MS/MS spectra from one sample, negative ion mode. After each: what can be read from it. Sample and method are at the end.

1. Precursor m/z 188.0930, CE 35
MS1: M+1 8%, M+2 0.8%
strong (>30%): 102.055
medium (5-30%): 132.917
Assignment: Ion C8H14NO4-, likely [M-H]- of C8H15NO4; structure open. Class: Carboxylic acids and derivatives. It comes off at 5.5 min.
Annotated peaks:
102.055 C4H8NO2- (C4H6O2 lost)

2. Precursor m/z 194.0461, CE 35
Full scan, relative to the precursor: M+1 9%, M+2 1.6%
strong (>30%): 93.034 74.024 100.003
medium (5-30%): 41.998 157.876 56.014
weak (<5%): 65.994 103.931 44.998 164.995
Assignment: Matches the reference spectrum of 4-Hydroxyhippuric acid. Formula C9H9NO4, ion [M-H]-, structure O=C(O)CNC(=O)c1ccc(O)cc1. Belongs to Benzenoids / Benzene and substituted derivatives. It comes off at 5.5 min.
Annotated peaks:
41.998 CNO- cyanate
56.014 C2H2NO-
74.024 C2H4NO2- glycinate
93.034 C6H5O-
100.003 C3H2NO3- (C6H6O lost)

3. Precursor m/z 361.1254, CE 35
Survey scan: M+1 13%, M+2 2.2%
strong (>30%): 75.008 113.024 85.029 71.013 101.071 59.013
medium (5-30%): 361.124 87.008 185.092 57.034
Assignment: Tentative composition C14H21N2O9-. It comes off at 5.5 min.
Annotated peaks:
57.034 C3H5O-
59.013 C2H3O2-
71.013 C3H3O2-
75.008 C2H3O3-
85.029 C4H5O2-
87.008 C3H3O3-
101.071 C4H9N2O-
113.024 C5H5O3-
185.092 C8H13N2O3-
361.124 precursor

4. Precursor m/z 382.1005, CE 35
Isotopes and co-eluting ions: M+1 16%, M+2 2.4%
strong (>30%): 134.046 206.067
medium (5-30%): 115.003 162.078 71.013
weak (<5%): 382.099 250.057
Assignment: Level 2: S-N6-succinyladenosine | C14H17N5O8 | [M-H]- | C(=O)(O)C(CC(=O)O)Nc1ncnc2c1ncn2C1OC(CO)C(O)C1O. Class: Purine nucleosides. It comes off at 5.6 min.
Annotated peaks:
71.013 C3H3O2-
115.003 C4H3O4-
134.046 C5H4N5- deprotonated adenine
162.078 C7H8N5-
206.067 C8H8N5O2-
250.057 C9H8N5O4-
382.099 precursor

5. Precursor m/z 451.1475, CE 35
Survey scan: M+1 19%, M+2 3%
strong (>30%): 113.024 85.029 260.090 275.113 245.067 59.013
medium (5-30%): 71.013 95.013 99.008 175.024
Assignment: Ion C19H23N4O9-, likely [M-H]- of C19H24N4O9; structure open. Class: Organooxygen compounds. It comes off at 5.6 min.
Annotated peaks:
59.013 C2H3O2-
71.013 C3H3O2-
85.029 C4H5O2-
95.013 C5H3O2-
99.008 C4H3O3-
113.024 C5H5O3-
175.024 C6H7O6-
245.067 C11H9N4O3-
260.090 C12H12N4O3-•
275.113 C13H15N4O3-
Candidates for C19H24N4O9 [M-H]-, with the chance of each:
COc1cc(Cc2cnc(N)nc2N)cc(OC)c1OC1OC(C(=O)O)C(O)C(O)C1O (in silico) 9%
COc1cc(Cc2cnc(N)nc2N)cc(OC2OC(C(=O)O)C(O)C(O)C2O)c1OC (in silico) 3%
none of these 88%

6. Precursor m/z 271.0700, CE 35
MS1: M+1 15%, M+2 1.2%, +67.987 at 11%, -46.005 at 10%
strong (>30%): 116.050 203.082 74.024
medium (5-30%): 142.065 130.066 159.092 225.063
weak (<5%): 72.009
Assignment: Ion formula C12H12N2NaO4-; adduct and structure open. Class: Indoles and derivatives. Another ion of the same compound would help confirm this. It comes off at 5.8 min.
Annotated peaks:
74.024 C2H4NO2-
116.050 C8H6N-
130.066 C9H8N-
142.065 C10H8N-
159.092 C10H11N2-
203.082 C11H11N2O2- (CHNaO2 lost)
225.063 C11H10N2NaO2- (CH2O2 lost)

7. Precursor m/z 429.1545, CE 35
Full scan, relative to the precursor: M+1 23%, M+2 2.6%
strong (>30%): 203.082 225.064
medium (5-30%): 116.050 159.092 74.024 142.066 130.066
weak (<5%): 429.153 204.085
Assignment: Ion formula C22H22N4NaO4-; adduct and structure open. Another ion of the same compound would help confirm this. It comes off at 5.8 min.
Annotated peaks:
74.024 C2H4NO2-
116.050 C8H6N-
130.066 C9H8N-
142.066 C10H8N-
159.092 C10H11N2-
203.082 C11H11N2O2-
225.064 C11H10N2NaO2-
429.153 precursor

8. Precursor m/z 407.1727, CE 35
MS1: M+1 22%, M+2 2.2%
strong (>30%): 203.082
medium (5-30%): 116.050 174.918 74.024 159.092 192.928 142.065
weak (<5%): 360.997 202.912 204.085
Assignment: Ion formula C22H23N4O4-; adduct and structure open. It comes off at 5.8 min.
Annotated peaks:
74.024 C2H4NO2-
116.050 C8H6N-
142.065 C10H8N-
159.092 C10H11N2-
203.082 C11H11N2O2-

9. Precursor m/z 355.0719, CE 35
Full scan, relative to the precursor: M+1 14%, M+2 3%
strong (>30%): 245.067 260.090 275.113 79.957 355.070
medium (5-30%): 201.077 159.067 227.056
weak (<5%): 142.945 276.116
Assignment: Ion C13H15N4O6S-, likely [M-H]- of C13H16N4O6S; structure open. Class: Organic sulfuric acids and derivatives. It comes off at 5.9 min.
Annotated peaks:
159.067 C8H7N4-
201.077 C10H9N4O-
227.056 C11H7N4O2-
245.067 C11H9N4O3-
260.090 C12H12N4O3-•
275.113 C13H15N4O3- (SO3 lost)
355.070 precursor

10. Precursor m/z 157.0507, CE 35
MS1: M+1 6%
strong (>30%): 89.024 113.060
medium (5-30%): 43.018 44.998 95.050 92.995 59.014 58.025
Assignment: Ion C7H9O4-, likely [M-H]- of C7H10O4; structure open. It comes off at 6.0 min.
Annotated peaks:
43.018 C2H3O-
44.998 CHO2-
59.014 C2H3O2- (C5H6O2 lost)
89.024 C3H5O3- (C4H4O lost)
95.050 C6H7O- (CH2O3 lost)
113.060 C6H9O2- (CO2 lost)

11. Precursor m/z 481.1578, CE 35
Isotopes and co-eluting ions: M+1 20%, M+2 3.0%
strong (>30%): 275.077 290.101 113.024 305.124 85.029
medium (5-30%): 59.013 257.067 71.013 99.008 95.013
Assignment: Ion C20H25N4O10-, likely [M-H]- of C20H26N4O10; structure open. Class: Organooxygen compounds. It comes off at 6.0 min.
Annotated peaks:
59.013 C2H3O2-
71.013 C3H3O2-
85.029 C4H5O2-
95.013 C5H3O2-
99.008 C4H3O3-
113.024 C5H5O3-
257.067 C12H9N4O3-
275.077 C12H11N4O4-
290.101 C15H16NO5-
305.124 C14H17N4O4-

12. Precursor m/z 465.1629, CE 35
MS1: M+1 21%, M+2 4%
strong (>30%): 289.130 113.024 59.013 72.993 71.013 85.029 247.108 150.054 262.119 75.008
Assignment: Ion C20H25N4O9-, likely [M-H]- of C20H26N4O9; structure open. Class: Organooxygen compounds. It comes off at 6.0 min.
Annotated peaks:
59.013 C2H3O2-
71.013 C3H3O2-
72.993 C2HO3-
75.008 C2H3O3-
85.029 C4H5O2-
113.024 C5H5O3-
150.054 C6H6N4O-•
247.108 C13H15N2O3-
289.130 C16H19NO4-•

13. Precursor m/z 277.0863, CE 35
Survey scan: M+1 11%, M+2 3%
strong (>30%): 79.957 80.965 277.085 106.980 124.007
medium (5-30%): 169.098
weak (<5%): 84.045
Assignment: Ion C10H17N2O5S-, likely [M-H]- of C10H18N2O5S; structure open. It comes off at 6.0 min.
Annotated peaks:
80.965 HO3S-
84.045 C4H6NO-
106.980 C2H3O3S-
124.007 C2H6NO3S-
169.098 C8H13N2O2-
277.085 precursor
Candidates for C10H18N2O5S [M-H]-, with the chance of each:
O=C(CCCNC(=O)C1CC1)NCCS(=O)(=O)O (in silico) 7%
C=C(C)C(=O)NCCCC(=O)NCCS(=O)(=O)O (in silico) 5%
none of these 88%

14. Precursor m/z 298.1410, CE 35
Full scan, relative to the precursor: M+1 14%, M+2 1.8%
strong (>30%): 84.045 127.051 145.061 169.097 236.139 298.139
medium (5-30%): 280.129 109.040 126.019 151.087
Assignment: Ion C13H20N3O5-, likely [M-H]- of C13H21N3O5; structure open. Class: Carboxylic acids and derivatives. It comes off at 6.0 min.
Annotated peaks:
84.045 C4H6NO-
109.040 C5H5N2O-
126.019 C5H4NO3-
127.051 C5H7N2O2-
145.061 C5H9N2O3-
151.087 C8H11N2O-
169.097 C8H13N2O2-
236.139 C12H18N3O2- (CH2O3 lost)
280.129 C13H18N3O4- (H2O lost)
298.139 precursor

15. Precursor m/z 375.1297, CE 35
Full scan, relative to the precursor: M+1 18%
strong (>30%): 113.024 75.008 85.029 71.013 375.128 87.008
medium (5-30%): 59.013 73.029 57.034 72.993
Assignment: Ion C16H23O10-, likely [M-H]- of C16H24O10; structure open. It comes off at 6.1 min.
Annotated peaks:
57.034 C3H5O-
59.013 C2H3O2-
71.013 C3H3O2-
72.993 C2HO3-
73.029 C3H5O2-
75.008 C2H3O3-
85.029 C4H5O2-
87.008 C3H3O3-
113.024 C5H5O3-
375.128 precursor

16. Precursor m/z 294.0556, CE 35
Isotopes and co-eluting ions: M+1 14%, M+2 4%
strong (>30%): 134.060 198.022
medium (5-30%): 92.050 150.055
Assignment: Ion formula C12H12N3O4S-; adduct and structure open. Class: Benzene and substituted derivatives. It comes off at 6.1 min.
Annotated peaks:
92.050 C6H6N-
134.060 C8H8NO-
150.055 C8H8NO2-
198.022 C8H8NO3S- (C4H4N2O lost)

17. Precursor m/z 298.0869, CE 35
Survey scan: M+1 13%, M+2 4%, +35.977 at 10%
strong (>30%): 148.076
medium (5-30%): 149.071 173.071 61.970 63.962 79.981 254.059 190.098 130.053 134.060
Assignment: Ion C12H16N3O4S-, likely [M-H]- of C12H17N3O4S; structure open. It comes off at 6.2 min.
Annotated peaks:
130.053 C8H6N2-•
134.060 C8H8NO-
148.076 C9H10NO-
149.071 C8H9N2O-
173.071 C10H9N2O-
190.098 C10H12N3O-
254.059 C10H12N3O3S- (C2H4O lost)

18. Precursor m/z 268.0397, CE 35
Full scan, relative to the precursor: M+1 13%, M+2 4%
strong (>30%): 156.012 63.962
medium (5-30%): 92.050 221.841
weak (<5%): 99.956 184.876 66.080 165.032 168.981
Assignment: Ion C10H10N3O4S-, likely [M-H]- of C10H11N3O4S; structure open. Class: Benzene and substituted derivatives. It comes off at 6.2 min.
Annotated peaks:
92.050 C6H6N-
156.012 C6H6NO2S-
Candidates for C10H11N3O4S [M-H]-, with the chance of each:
5-Hydroxysulfamethoxazole, Nc1ccc(S(=O)(=O)Nc2cc(CO)on2)cc1 12%
none of these 88%

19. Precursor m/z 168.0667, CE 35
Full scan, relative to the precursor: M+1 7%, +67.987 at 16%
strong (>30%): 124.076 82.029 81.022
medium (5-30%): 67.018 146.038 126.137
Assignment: Ion C8H10NO3-, likely [M-H]- of C8H11NO3; structure open. It comes off at 6.2 min.
Annotated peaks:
67.018 C4H3O-
81.022 C4H3NO-•
82.029 C4H4NO- (C4H6O2 lost)
124.076 C7H10NO- (CO2 lost)

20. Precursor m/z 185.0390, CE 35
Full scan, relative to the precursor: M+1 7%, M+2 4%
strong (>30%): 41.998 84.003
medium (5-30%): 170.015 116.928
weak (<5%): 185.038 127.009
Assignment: Ion C7H9N2O2S-, likely [M-H]- of C7H10N2O2S; structure open. It comes off at 6.5 min.
Annotated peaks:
41.998 CNO-
170.015 C6H6N2O2S-•
185.038 precursor

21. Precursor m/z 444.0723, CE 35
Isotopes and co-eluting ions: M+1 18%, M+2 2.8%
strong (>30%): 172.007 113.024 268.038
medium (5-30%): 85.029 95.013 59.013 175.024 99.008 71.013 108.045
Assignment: Ion C16H18N3O10S-, likely [M-H]- of C16H19N3O10S; structure open. It comes off at 6.5 min.
Annotated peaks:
59.013 C2H3O2-
71.013 C3H3O2-
85.029 C4H5O2-
95.013 C5H3O2-
99.008 C4H3O3-
108.045 C6H6NO-
113.024 C5H5O3-
172.007 C6H6NO3S-
175.024 C6H7O6-
268.038 C10H10N3O4S-

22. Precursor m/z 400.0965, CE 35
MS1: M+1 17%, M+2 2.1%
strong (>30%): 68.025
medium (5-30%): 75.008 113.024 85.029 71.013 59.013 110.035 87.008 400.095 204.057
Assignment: Ion C16H16F2N3O7-, likely [M-H]- of C16H17F2N3O7; structure open. Class: Organooxygen compounds. It comes off at 6.6 min.
Annotated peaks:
59.013 C2H3O2-
71.013 C3H3O2-
75.008 C2H3O3-
85.029 C4H5O2-
87.008 C3H3O3-
110.035 C4H4N3O-
113.024 C5H5O3-
204.057 C10H7FN3O-
400.095 precursor
Candidates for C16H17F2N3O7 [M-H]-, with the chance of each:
O=C(O)C1OC(OC(Cn2cncn2)c2ccc(F)cc2F)C(O)C(O)C1O (in silico) 22%
none of these 78%

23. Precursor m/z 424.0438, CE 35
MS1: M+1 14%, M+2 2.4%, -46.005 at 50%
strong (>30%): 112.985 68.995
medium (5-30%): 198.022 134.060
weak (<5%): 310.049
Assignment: Ion formula C14H13F3N3O7S-; adduct and structure open. Class: Benzene and substituted derivatives. Another ion of the same compound would help confirm this. It comes off at 6.6 min.
Annotated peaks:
68.995 CF3-
112.985 C2F3O2-
134.060 C8H8NO-

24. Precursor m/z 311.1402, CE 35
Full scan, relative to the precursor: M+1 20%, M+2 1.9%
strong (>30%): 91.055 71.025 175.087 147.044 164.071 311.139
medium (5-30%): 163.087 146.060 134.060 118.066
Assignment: Ion formula C18H19N2O3-; adduct and structure open. Class: Carboxylic acids and derivatives. It comes off at 6.7 min.
Annotated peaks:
71.025 C2H3N2O-
91.055 C7H7-
118.066 C8H8N-
134.060 C8H8NO-
146.060 C9H8NO-
147.044 C9H7O2-
163.087 C9H11N2O-
164.071 C9H10NO2-
175.087 C10H11N2O-
311.139 precursor

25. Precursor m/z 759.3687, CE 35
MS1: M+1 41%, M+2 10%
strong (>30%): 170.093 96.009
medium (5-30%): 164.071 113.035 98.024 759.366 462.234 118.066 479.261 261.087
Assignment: Ion C35H51N8O11-, likely [M-H]- of C35H52N8O11; structure open. Class: Carboxylic acids and derivatives. It comes off at 6.9 min.
Annotated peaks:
96.009 C4H2NO2-
98.024 C4H4NO2-
113.035 C4H5N2O2-
118.066 C8H8N-
164.071 C9H10NO2-
170.093 C7H12N3O2-
261.087 C13H13N2O4-
462.234 C22H32N5O6-
759.366 precursor

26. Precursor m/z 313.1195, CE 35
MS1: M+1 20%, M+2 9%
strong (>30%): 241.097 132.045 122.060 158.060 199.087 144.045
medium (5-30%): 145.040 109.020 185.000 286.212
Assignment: Tentative composition C17H17N2O4-. Another ion of the same compound would help confirm this. It comes off at 6.9 min.
Annotated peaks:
122.060 C7H8NO-
132.045 C8H6NO-
144.045 C9H6NO-
145.040 C8H5N2O-
158.060 C10H8NO-
199.087 C12H11N2O-
241.097 C14H13N2O2- (C3H4O2 lost)

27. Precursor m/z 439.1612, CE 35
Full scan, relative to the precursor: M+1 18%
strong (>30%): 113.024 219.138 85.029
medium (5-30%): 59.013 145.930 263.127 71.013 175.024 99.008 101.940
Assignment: Ion formula C21H27O10-; adduct and structure open. It comes off at 6.9 min.
Annotated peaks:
59.013 C2H3O2-
71.013 C3H3O2-
85.029 C4H5O2-
99.008 C4H3O3-
113.024 C5H5O3-
175.024 C6H7O6-
219.138 C14H19O2-
263.127 C15H19O4-

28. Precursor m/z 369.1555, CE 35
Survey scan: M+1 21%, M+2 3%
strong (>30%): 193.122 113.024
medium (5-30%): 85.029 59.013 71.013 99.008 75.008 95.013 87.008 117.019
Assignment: Ion C18H25O8-, likely [M-H]- of C18H26O8; structure open. Class: Organooxygen compounds. It comes off at 7.0 min.
Annotated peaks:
59.013 C2H3O2-
71.013 C3H3O2-
75.008 C2H3O3-
85.029 C4H5O2-
87.008 C3H3O3-
95.013 C5H3O2-
99.008 C4H3O3-
113.024 C5H5O3-
117.019 C4H5O4-
193.122 C12H17O2-

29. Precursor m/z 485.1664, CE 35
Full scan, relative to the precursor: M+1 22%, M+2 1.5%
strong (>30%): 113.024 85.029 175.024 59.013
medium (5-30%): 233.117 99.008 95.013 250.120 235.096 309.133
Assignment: Ion C22H29O12-, likely [M-H]- of C22H30O12; structure open. It comes off at 7.2 min.
Annotated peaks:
59.013 C2H3O2-
85.029 C4H5O2-
95.013 C5H3O2-
99.008 C4H3O3-
113.024 C5H5O3-
175.024 C6H7O6-
233.117 C14H17O3-
235.096 C13H15O4-
250.120 C14H18O4-•
309.133 C16H21O6-

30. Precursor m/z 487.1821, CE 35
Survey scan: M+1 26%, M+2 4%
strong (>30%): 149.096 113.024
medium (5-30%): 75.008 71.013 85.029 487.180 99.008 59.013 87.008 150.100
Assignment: Ion C22H31O12-, likely [M-H]- of C22H32O12; structure open. It comes off at 7.2 min.
Annotated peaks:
59.013 C2H3O2-
71.013 C3H3O2-
75.008 C2H3O3-
85.029 C4H5O2-
87.008 C3H3O3-
99.008 C4H3O3-
113.024 C5H5O3-
149.096 C10H13O-
487.180 precursor

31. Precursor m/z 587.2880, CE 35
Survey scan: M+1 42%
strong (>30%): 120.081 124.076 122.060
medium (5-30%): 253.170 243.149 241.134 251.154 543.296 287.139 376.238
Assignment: Ion C33H39N4O6-, likely [M-H]- of C33H40N4O6; structure open. Class: Tetrapyrroles and derivatives. It comes off at 7.3 min.
Annotated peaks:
120.081 C8H10N-
122.060 C7H8NO-
124.076 C7H10NO-
241.134 C15H17N2O-
243.149 C15H19N2O-
251.154 C17H19N2-
253.170 C17H21N2-
287.139 C16H19N2O3-
376.238 C24H30N3O-
543.296 C32H39N4O4- (CO2 lost)
Candidates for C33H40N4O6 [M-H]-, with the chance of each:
C=CC1=C(C)C(CC2=NC(=Cc3[nH]c(CC4NC(=O)C(C)=C4CC)c(C)c3CCC(=O)O)C(CCC(=O)O)=C2C)NC1=O 30%
C=CC1=C(C)C(=O)NC1Cc1[nH]c(Cc2[nH]c3c(c2C)C(=O)CC3=C2NC(C(=O)O)C(C)C2CCC(=O)O)c(CC)c1C 7%
none of these 63%

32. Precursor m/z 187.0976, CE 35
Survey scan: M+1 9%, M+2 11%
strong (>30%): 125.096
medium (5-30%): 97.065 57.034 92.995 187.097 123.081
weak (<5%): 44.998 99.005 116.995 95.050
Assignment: C9H16O4, seen as [M-H]-. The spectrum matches Azelaic acid, O=C(O)CCCCCCCC(=O)O (MSI level 2). In shorthand, FA 9:1;O2. Could also be Aspinonene (CC(O)C=CC(O)(CO)C1OC1C). (Lipids and lipid-like molecules > Fatty Acyls). It comes off at 7.3 min.
Annotated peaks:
57.034 C3H5O-
95.050 C6H7O- (C3H8O3 lost)
97.065 C6H9O- (C3H6O3 lost)
123.081 C8H11O- (CH2O2 + H2O lost)
125.096 C8H13O- (CH2O3 lost)
187.097 precursor

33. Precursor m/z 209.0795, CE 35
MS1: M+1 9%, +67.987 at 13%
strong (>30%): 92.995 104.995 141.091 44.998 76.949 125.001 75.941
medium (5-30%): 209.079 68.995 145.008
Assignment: Ion C9H14NaO4-, likely [M+Na-2H]- of C9H16O4; structure open. Class: Fatty Acyls. Another ion of the same compound would help confirm this. It comes off at 7.3 min.
Annotated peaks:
44.998 CHO2-
68.995 CH2NaO2-
92.995 C3H2NaO2-
104.995 C4H2NaO2-
141.091 C8H13O2- (CHNaO2 lost)
209.079 precursor

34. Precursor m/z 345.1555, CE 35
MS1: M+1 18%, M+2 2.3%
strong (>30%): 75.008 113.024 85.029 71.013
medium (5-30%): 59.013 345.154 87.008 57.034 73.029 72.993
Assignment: Ion C16H25O8-, likely [M-H]- of C16H26O8; structure open. It comes off at 7.3 min.
Annotated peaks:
57.034 C3H5O-
59.013 C2H3O2-
71.013 C3H3O2-
72.993 C2HO3-
73.029 C3H5O2-
75.008 C2H3O3-
85.029 C4H5O2-
87.008 C3H3O3-
113.024 C5H5O3-
345.154 precursor

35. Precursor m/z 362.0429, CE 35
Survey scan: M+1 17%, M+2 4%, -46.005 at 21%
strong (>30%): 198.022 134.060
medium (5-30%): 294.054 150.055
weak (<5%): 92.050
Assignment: Ion formula C13H13N3NaO6S-; adduct and structure open. Class: Benzene and substituted derivatives. Another ion of the same compound would help confirm this. It comes off at 7.4 min.
Annotated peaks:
92.050 C6H6N-
134.060 C8H8NO-
150.055 C8H8NO2-
198.022 C8H8NO3S-
294.054 C12H12N3O4S- (CHNaO2 lost)

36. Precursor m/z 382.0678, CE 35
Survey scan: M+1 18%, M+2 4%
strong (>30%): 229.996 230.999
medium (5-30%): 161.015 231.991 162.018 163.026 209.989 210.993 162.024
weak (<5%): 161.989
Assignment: Tentative: Pantoprazole (C16H15F2N3O4S, [M-H]-), COc1ccnc(CS(=O)c2nc3ccc(OC(F)F)cc3[nH]2)c1OC, or a close isomer. Compound class: Organoheterocyclic compounds > Benzimidazoles. It comes off at 7.4 min.
Annotated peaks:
229.996 C8H4F2N2O2S-•

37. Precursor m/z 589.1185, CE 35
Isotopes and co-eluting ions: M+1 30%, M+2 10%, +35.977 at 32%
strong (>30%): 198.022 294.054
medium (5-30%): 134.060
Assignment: Ion formula C24H25N6O8S2-; adduct and structure open. Class: Benzene and substituted derivatives. It comes off at 7.4 min.
Annotated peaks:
134.060 C8H8NO-
198.022 C8H8NO3S-

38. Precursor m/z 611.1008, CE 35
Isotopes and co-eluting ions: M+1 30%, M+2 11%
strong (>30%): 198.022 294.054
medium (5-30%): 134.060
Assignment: Ion formula C24H24N6NaO8S2-; adduct and structure open. Another ion of the same compound would help confirm this. It comes off at 7.4 min.
Annotated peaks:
134.060 C8H8NO-
198.022 C8H8NO3S-

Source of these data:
Organism: Homo sapiens
Acquired on: Thermo Orbitrap Fusion Lumos Tribrid
Treatment: CD19 CAR T cell therapy
Time: day 28 after CAR T infusion
Material: bone marrow serum
Method: reversed-phase negative
Clinical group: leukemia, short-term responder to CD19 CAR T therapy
Sample metadata: outcome: Short term responders
Dataset: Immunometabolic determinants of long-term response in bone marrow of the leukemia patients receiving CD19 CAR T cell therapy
